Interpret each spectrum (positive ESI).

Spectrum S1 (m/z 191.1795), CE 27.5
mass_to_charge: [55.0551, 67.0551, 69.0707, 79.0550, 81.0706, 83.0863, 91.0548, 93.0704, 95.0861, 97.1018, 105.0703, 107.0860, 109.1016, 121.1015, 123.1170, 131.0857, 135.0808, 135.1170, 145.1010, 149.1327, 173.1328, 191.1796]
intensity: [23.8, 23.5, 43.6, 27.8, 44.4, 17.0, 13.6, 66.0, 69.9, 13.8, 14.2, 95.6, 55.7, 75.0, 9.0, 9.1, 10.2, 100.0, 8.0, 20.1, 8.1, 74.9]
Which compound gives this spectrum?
The ion is C14H23+.
Peak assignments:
  191.1796 precursor
  149.1327 C11H17+
  135.1170 C10H15+
  123.1170 C9H15+
  121.1015 C9H13+
  109.1016 C8H13+
  107.0860 C8H11+
  105.0703 C8H9+
  97.1018 C7H13+
  95.0861 C7H11+
  93.0704 C7H9+
  91.0548 C7H7+
  83.0863 C6H11+
  81.0706 C6H9+
  79.0550 C6H7+
  69.0707 C5H9+
  67.0551 C5H7+
  55.0551 C4H7+

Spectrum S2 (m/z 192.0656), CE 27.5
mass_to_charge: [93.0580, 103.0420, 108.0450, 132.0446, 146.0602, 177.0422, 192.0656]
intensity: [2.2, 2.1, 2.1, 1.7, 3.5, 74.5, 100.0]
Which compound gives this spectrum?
Ion C10H10NO3+, likely [M+H]+ of C10H9NO3; structure open.
Chance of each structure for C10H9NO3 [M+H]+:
  3-hydroxy-4-methoxy-1H-quinolin-2-one, COc1c(O)c(=O)[nH]c2ccccc12 (0.13)
  7-hydroxy-6-methoxy-1H-quinolin-2-one, COc1cc2ccc(O)nc2cc1O (0.11)
  4-hydroxy-3-methoxy-1H-quinolin-2-one, COc1c(O)c2ccccc2[nH]c1=O (0.06)
  8-hydroxy-4-methoxy-1H-quinolin-2-one, COc1cc(O)nc2c(O)cccc12 (in silico) (0.05)
  not listed (0.65)
Peak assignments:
  192.0656 precursor
  177.0422 C9H7NO3+•
  146.0602 C9H8NO+

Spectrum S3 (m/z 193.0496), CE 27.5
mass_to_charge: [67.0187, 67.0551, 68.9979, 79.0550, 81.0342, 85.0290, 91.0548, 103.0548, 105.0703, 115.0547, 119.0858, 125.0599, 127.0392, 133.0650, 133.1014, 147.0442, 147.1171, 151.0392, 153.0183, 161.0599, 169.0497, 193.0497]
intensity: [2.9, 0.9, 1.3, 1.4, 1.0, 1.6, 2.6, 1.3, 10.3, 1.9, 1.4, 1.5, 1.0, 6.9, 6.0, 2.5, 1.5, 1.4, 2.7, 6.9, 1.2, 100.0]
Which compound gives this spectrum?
Ion C10H9O4+, likely [M+H]+ of C10H8O4; structure open.
Chance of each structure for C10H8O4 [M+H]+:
  Noreugenin, Cc1cc(=O)c2c(O)cc(O)cc2o1 (0.36)
  not listed (0.64)
Peak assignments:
  193.0497 precursor
  153.0183 C7H5O4+
  151.0392 C8H7O3+
  147.0442 C9H7O2+
  127.0392 C6H7O3+
  115.0547 C9H7+
  105.0703 C8H9+
  103.0548 C8H7+
  91.0548 C7H7+
  85.0290 C4H5O2+
  81.0342 C5H5O+
  79.0550 C6H7+
  68.9979 C3HO2+
  67.0187 C4H3O+

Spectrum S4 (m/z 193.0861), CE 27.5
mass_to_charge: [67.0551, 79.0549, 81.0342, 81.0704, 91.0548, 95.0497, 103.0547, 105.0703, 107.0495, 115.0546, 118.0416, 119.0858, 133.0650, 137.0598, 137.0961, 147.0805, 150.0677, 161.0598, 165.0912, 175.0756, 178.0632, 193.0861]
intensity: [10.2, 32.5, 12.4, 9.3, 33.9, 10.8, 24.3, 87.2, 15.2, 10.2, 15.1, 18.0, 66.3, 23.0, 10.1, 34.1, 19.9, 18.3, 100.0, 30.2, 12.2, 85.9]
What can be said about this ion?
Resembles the [M+H-H2O]+ spectrum of 1-acetyl-2,4-dimethoxybenzene (COc1ccc(C(C)=O)c(OC)c1, m/z 163.0754); the precursor differs by +CH2O. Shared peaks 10, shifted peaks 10. Ion formula C11H13O3+. The scaffold is a hypothesis. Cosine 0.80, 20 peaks.
Peak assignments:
  193.0861 precursor
  178.0632 C10H10O3+•
  175.0756 C11H11O2+
  165.0912 C10H13O2+
  161.0598 C10H9O2+
  150.0677 C9H10O2+•
  147.0805 C10H11O+
  137.0961 C9H13O+
  137.0598 C8H9O2+
  133.0650 C9H9O+
  118.0416 C8H6O+•
  115.0546 C9H7+
  107.0495 C7H7O+
  105.0703 C8H9+
  103.0547 C8H7+
  95.0497 C6H7O+
  91.0548 C7H7+
  79.0549 C6H7+

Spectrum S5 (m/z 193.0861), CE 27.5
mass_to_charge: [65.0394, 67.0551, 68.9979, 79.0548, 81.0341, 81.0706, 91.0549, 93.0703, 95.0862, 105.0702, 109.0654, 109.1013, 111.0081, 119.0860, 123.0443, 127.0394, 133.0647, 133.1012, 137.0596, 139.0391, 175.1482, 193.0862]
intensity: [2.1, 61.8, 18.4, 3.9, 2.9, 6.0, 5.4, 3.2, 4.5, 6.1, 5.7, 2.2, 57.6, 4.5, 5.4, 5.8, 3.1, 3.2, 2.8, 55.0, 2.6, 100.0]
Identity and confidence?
The ion is C11H13O3+.
Peak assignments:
  193.0862 precursor
  139.0391 C7H7O3+
  137.0596 C8H9O2+
  133.0647 C9H9O+
  127.0394 C6H7O3+
  123.0443 C7H7O2+
  119.0860 C9H11+
  111.0081 C5H3O3+
  109.0654 C7H9O+
  105.0702 C8H9+
  95.0862 C7H11+
  93.0703 C7H9+
  91.0549 C7H7+
  81.0706 C6H9+
  81.0341 C5H5O+
  79.0548 C6H7+
  68.9979 C3HO2+
  67.0551 C5H7+

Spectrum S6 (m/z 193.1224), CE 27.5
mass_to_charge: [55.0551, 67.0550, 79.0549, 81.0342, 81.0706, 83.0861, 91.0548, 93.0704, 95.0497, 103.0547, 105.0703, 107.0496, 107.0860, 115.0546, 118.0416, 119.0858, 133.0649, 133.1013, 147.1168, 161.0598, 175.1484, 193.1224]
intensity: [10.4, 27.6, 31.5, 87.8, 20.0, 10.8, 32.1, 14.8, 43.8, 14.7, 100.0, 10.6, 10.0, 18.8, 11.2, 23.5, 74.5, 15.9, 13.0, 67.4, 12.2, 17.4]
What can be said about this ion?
The ion is C12H17O2+.
Peak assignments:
  193.1224 precursor
  147.1168 C11H15+
  133.1013 C10H13+
  133.0649 C9H9O+
  119.0858 C9H11+
  118.0416 C8H6O+•
  115.0546 C9H7+
  107.0860 C8H11+
  107.0496 C7H7O+
  105.0703 C8H9+
  103.0547 C8H7+
  95.0497 C6H7O+
  93.0704 C7H9+
  91.0548 C7H7+
  83.0861 C6H11+
  81.0706 C6H9+
  81.0342 C5H5O+
  79.0549 C6H7+
  67.0550 C5H7+
  55.0551 C4H7+

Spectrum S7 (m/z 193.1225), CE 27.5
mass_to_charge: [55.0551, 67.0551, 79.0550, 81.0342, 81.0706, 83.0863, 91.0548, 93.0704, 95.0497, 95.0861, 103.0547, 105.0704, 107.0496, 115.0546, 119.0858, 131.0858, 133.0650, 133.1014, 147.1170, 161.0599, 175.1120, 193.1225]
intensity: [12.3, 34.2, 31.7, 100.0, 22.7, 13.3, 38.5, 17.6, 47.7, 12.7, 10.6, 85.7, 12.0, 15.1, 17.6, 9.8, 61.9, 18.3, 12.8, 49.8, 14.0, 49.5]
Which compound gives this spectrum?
The ion is C12H17O2+.
Peak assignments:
  193.1225 precursor
  175.1120 C12H15O+
  147.1170 C11H15+
  133.1014 C10H13+
  133.0650 C9H9O+
  131.0858 C10H11+
  119.0858 C9H11+
  115.0546 C9H7+
  107.0496 C7H7O+
  105.0704 C8H9+
  103.0547 C8H7+
  95.0861 C7H11+
  95.0497 C6H7O+
  93.0704 C7H9+
  91.0548 C7H7+
  83.0863 C6H11+
  81.0706 C6H9+
  81.0342 C5H5O+
  79.0550 C6H7+
  67.0551 C5H7+
  55.0551 C4H7+

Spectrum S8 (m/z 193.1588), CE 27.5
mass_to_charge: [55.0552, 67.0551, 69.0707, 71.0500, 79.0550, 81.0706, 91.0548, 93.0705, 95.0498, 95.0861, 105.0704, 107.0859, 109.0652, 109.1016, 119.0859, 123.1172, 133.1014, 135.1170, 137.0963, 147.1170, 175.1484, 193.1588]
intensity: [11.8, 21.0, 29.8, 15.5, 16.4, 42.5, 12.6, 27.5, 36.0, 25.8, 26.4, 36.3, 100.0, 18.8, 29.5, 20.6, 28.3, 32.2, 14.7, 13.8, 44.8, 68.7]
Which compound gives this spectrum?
The ion is C13H21O+.
Chance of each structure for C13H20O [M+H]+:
  Ionone, CC(=O)C=CC1C(C)=CCCC1(C)C (0.39)
  pseudoionone, CC(=O)C=CC=C(C)CCC=C(C)C (0.10)
  7-methyl-4-propan-2-yl-1,3,3a,4,5,7a-hexahydroinden-2-one, CC1=CCC(C(C)C)C2CC(=O)CC12 (0.04)
  not listed (0.47)
Peak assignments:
  193.1588 precursor
  175.1484 C13H19+
  147.1170 C11H15+
  137.0963 C9H13O+
  135.1170 C10H15+
  133.1014 C10H13+
  123.1172 C9H15+
  119.0859 C9H11+
  109.1016 C8H13+
  109.0652 C7H9O+
  107.0859 C8H11+
  105.0704 C8H9+
  95.0861 C7H11+
  95.0498 C6H7O+
  93.0705 C7H9+
  91.0548 C7H7+
  81.0706 C6H9+
  79.0550 C6H7+
  71.0500 C4H7O+
  69.0707 C5H9+
  67.0551 C5H7+
  55.0552 C4H7+

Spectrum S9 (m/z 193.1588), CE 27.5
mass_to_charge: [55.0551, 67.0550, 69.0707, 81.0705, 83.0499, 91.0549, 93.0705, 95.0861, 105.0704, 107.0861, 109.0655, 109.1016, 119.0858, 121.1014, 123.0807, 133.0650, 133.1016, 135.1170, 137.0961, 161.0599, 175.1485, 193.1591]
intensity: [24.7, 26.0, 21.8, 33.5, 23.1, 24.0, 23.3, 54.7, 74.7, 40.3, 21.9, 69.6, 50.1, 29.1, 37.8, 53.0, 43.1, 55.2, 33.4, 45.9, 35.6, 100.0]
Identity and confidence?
The ion is C13H21O+.
Chance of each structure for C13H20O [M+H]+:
  Ionone, CC(=O)C=CC1C(C)=CCCC1(C)C (0.12)
  not listed (0.88)
Peak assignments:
  193.1591 precursor
  175.1485 C13H19+
  137.0961 C9H13O+
  135.1170 C10H15+
  133.1016 C10H13+
  123.0807 C8H11O+
  121.1014 C9H13+
  119.0858 C9H11+
  109.1016 C8H13+
  109.0655 C7H9O+
  107.0861 C8H11+
  105.0704 C8H9+
  95.0861 C7H11+
  93.0705 C7H9+
  91.0549 C7H7+
  83.0499 C5H7O+
  81.0705 C6H9+
  69.0707 C5H9+
  67.0550 C5H7+
  55.0551 C4H7+

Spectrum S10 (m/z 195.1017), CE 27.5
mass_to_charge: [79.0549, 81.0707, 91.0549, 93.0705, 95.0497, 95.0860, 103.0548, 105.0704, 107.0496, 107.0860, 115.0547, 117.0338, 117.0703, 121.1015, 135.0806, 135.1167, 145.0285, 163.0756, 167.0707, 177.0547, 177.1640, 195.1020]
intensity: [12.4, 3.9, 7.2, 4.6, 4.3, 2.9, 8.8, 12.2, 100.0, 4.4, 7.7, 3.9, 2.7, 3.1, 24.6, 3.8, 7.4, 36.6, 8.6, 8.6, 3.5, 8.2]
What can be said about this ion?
Ion C11H15O3+, likely [M+H]+ of C11H14O3; structure open. Likely class: Phenols.
Chance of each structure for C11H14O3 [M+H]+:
  2,6-Dimethoxy-4-(1-propenyl)phenol, CC=Cc1cc(OC)c(O)c(OC)c1 (0.32)
  2,4-dimethoxy-6-[(E)-prop-1-enyl]phenol, CC=Cc1cc(OC)cc(OC)c1O (0.04)
  not listed (0.64)
Peak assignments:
  195.1020 precursor
  167.0707 C9H11O3+
  163.0756 C10H11O2+
  135.0806 C9H11O+
  115.0547 C9H7+
  107.0860 C8H11+
  107.0496 C7H7O+
  105.0704 C8H9+
  103.0548 C8H7+
  95.0497 C6H7O+
  93.0705 C7H9+
  91.0549 C7H7+
  79.0549 C6H7+

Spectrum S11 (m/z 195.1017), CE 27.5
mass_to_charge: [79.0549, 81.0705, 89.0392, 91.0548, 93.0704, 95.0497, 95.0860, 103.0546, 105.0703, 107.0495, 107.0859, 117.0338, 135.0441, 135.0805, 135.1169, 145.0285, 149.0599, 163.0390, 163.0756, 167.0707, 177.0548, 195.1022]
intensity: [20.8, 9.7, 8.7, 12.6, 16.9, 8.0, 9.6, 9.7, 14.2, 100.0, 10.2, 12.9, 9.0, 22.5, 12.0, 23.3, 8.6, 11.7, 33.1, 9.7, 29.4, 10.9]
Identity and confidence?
Ion C11H15O3+, likely [M+H]+ of C11H14O3; structure open.
Chance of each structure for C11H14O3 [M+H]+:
  Methoxyeugenol, C=CCc1cc(OC)c(O)c(OC)c1 (0.46)
  not listed (0.54)
Peak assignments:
  195.1022 precursor
  167.0707 C9H11O3+
  163.0756 C10H11O2+
  149.0599 C9H9O2+
  135.0805 C9H11O+
  135.0441 C8H7O2+
  117.0338 C8H5O+
  107.0859 C8H11+
  107.0495 C7H7O+
  105.0703 C8H9+
  103.0546 C8H7+
  95.0860 C7H11+
  95.0497 C6H7O+
  93.0704 C7H9+
  91.0548 C7H7+
  89.0392 C7H5+
  81.0705 C6H9+
  79.0549 C6H7+

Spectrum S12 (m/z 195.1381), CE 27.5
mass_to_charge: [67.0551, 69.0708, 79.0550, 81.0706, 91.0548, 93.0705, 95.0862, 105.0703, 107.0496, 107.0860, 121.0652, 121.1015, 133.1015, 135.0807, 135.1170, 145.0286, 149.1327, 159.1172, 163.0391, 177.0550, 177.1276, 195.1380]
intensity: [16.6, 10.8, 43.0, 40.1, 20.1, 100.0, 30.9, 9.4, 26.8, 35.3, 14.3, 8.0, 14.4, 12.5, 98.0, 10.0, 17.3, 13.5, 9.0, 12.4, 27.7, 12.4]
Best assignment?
The ion is C12H19O2+.
Peak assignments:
  195.1380 precursor
  177.1276 C12H17O+
  159.1172 C12H15+
  149.1327 C11H17+
  135.1170 C10H15+
  135.0807 C9H11O+
  133.1015 C10H13+
  121.1015 C9H13+
  121.0652 C8H9O+
  107.0860 C8H11+
  107.0496 C7H7O+
  105.0703 C8H9+
  95.0862 C7H11+
  93.0705 C7H9+
  91.0548 C7H7+
  81.0706 C6H9+
  79.0550 C6H7+
  69.0708 C5H9+
  67.0551 C5H7+

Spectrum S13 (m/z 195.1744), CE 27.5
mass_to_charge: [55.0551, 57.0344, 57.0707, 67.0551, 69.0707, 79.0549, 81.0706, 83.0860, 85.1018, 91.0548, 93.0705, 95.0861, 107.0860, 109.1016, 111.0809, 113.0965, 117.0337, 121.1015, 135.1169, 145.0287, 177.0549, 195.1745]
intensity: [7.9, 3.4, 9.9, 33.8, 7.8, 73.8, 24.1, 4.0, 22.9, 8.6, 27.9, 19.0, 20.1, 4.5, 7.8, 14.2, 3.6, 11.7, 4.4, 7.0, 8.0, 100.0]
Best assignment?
The ion is C13H23O+.
Peak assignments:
  195.1745 precursor
  135.1169 C10H15+
  121.1015 C9H13+
  113.0965 C7H13O+
  111.0809 C7H11O+
  109.1016 C8H13+
  107.0860 C8H11+
  95.0861 C7H11+
  93.0705 C7H9+
  91.0548 C7H7+
  85.1018 C6H13+
  83.0860 C6H11+
  81.0706 C6H9+
  79.0549 C6H7+
  69.0707 C5H9+
  67.0551 C5H7+
  57.0707 C4H9+
  57.0344 C3H5O+
  55.0551 C4H7+

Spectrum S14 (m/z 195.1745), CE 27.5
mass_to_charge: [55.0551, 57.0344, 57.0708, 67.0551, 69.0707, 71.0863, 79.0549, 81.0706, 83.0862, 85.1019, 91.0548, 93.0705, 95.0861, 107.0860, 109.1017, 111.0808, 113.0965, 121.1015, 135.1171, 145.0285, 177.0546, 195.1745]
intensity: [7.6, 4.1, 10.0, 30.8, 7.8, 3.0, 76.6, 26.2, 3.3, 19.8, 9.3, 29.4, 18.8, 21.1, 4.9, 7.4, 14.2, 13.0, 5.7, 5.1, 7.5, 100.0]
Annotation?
The ion is C13H23O+.
Peak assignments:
  195.1745 precursor
  135.1171 C10H15+
  121.1015 C9H13+
  113.0965 C7H13O+
  111.0808 C7H11O+
  109.1017 C8H13+
  107.0860 C8H11+
  95.0861 C7H11+
  93.0705 C7H9+
  91.0548 C7H7+
  85.1019 C6H13+
  83.0862 C6H11+
  81.0706 C6H9+
  79.0549 C6H7+
  69.0707 C5H9+
  67.0551 C5H7+
  57.0708 C4H9+
  57.0344 C3H5O+
  55.0551 C4H7+

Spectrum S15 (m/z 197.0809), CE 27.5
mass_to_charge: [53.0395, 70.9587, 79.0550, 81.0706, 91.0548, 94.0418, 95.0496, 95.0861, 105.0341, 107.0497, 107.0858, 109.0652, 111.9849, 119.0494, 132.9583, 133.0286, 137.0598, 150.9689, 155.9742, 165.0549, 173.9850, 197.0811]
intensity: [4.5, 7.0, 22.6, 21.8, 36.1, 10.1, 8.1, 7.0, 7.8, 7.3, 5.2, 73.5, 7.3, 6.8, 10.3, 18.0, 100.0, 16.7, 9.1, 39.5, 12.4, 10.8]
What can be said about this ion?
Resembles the [M+H]+ spectrum of 2,6-Dimethoxy-4-methylphenol (COc1cc(C)cc(OC)c1O, m/z 169.0859); the precursor differs by +CO. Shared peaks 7, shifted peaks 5. So [M+H]+ of C10H12O4. The link is tentative. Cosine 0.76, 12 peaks.
Peak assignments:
  197.0811 precursor
  165.0549 C9H9O3+
  137.0598 C8H9O2+
  119.0494 C8H7O+
  109.0652 C7H9O+
  107.0497 C7H7O+
  95.0496 C6H7O+
  94.0418 C6H6O+•
  91.0548 C7H7+
  81.0706 C6H9+
  79.0550 C6H7+
  53.0395 C4H5+

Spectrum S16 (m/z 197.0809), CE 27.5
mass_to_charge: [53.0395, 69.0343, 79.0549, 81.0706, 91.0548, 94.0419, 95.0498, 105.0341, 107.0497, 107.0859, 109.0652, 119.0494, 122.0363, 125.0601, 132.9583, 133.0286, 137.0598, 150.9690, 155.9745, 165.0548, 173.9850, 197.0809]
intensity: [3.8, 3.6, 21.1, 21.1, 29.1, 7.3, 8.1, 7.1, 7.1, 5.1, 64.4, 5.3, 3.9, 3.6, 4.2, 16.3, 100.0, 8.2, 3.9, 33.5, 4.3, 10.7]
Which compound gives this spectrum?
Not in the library, but it fragments like 2,6-Dimethoxy-4-methylphenol (COc1cc(C)cc(OC)c1O) offset by +27.9949 = +CO. 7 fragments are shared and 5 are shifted. Ion C10H13O4+, neutral C10H12O4. The link is tentative. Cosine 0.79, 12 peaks.
Peak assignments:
  197.0809 precursor
  165.0548 C9H9O3+
  137.0598 C8H9O2+
  119.0494 C8H7O+
  109.0652 C7H9O+
  107.0497 C7H7O+
  95.0498 C6H7O+
  91.0548 C7H7+
  81.0706 C6H9+
  79.0549 C6H7+
  69.0343 C4H5O+
  53.0395 C4H5+

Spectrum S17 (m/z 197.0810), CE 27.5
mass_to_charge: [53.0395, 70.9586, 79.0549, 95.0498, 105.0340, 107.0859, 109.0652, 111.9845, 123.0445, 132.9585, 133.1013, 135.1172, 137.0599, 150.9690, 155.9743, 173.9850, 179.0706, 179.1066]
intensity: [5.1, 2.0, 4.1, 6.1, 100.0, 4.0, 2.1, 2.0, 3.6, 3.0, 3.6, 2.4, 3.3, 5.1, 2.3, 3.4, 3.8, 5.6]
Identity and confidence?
Ion C10H13O4+, likely [M+H]+ of C10H12O4; structure open. Likely class: Benzene and substituted derivatives.
Chance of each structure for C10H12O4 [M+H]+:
  2,3-dihydroxypropyl benzoate, O=C(OCC(O)CO)c1ccccc1 (0.22)
  not listed (0.78)
Peak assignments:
  107.0859 C8H11+
  105.0340 C7H5O+
  95.0498 C6H7O+
  79.0549 C6H7+
  53.0395 C4H5+

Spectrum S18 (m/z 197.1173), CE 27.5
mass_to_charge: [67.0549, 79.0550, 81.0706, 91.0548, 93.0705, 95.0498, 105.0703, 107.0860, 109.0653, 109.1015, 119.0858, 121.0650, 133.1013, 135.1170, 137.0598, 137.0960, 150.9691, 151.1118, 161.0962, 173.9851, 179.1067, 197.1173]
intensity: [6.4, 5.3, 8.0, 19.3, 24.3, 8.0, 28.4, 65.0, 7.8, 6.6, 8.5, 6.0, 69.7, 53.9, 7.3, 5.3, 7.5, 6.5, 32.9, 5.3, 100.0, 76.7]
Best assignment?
Neutral formula C11H16O3 ([M+H]+); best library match Loliolide, SMILES CC1(C)CC(O)CC2(C)OC(=O)C=C12. (Benzofurans). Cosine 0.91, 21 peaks.
Peak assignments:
  197.1173 precursor
  179.1067 C11H15O2+
  161.0962 C11H13O+
  151.1118 C10H15O+
  137.0960 C9H13O+
  137.0598 C8H9O2+
  135.1170 C10H15+
  133.1013 C10H13+
  121.0650 C8H9O+
  119.0858 C9H11+
  109.1015 C8H13+
  109.0653 C7H9O+
  107.0860 C8H11+
  105.0703 C8H9+
  95.0498 C6H7O+
  93.0705 C7H9+
  91.0548 C7H7+
  81.0706 C6H9+
  79.0550 C6H7+

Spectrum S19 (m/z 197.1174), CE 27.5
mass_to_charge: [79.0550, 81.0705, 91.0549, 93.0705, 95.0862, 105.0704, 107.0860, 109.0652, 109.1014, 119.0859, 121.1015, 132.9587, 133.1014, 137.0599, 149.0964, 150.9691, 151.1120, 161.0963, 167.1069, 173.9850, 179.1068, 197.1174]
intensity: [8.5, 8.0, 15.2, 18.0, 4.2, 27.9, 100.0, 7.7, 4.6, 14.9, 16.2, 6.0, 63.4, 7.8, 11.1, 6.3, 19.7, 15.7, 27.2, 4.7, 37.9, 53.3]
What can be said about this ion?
Formula C11H16O3, ion [M+H]+. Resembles Loliolide (CC1(C)CC(O)CC2(C)OC(=O)C=C12) but not peak for peak; possibly an isomer. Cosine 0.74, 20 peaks.
Peak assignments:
  197.1174 precursor
  179.1068 C11H15O2+
  161.0963 C11H13O+
  151.1120 C10H15O+
  137.0599 C8H9O2+
  133.1014 C10H13+
  119.0859 C9H11+
  109.1014 C8H13+
  109.0652 C7H9O+
  107.0860 C8H11+
  105.0704 C8H9+
  95.0862 C7H11+
  93.0705 C7H9+
  91.0549 C7H7+
  81.0705 C6H9+
  79.0550 C6H7+

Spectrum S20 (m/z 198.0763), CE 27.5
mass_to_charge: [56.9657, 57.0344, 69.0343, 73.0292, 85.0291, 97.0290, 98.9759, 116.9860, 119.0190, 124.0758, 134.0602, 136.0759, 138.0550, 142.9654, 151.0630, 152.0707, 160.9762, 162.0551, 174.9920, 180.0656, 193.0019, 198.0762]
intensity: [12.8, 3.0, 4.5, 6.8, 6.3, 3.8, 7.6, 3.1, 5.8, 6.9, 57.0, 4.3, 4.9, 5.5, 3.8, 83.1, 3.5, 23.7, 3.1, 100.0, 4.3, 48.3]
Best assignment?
Ion C9H12NO4+, likely [M+H]+ of C9H11NO4; structure open.
Peak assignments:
  198.0762 precursor
  180.0656 C9H10NO3+
  162.0551 C9H8NO2+
  152.0707 C8H10NO2+
  138.0550 C7H8NO2+
  136.0759 C8H10NO+
  134.0602 C8H8NO+
  124.0758 C7H10NO+
  85.0291 C4H5O2+
  73.0292 C3H5O2+
  69.0343 C4H5O+

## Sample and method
Species named by the depositors: Syzygium hancei
Instrument: Q Exactive
Title: Reference metabolome of Syzygium hancei, several tissues, redundant spectra removed
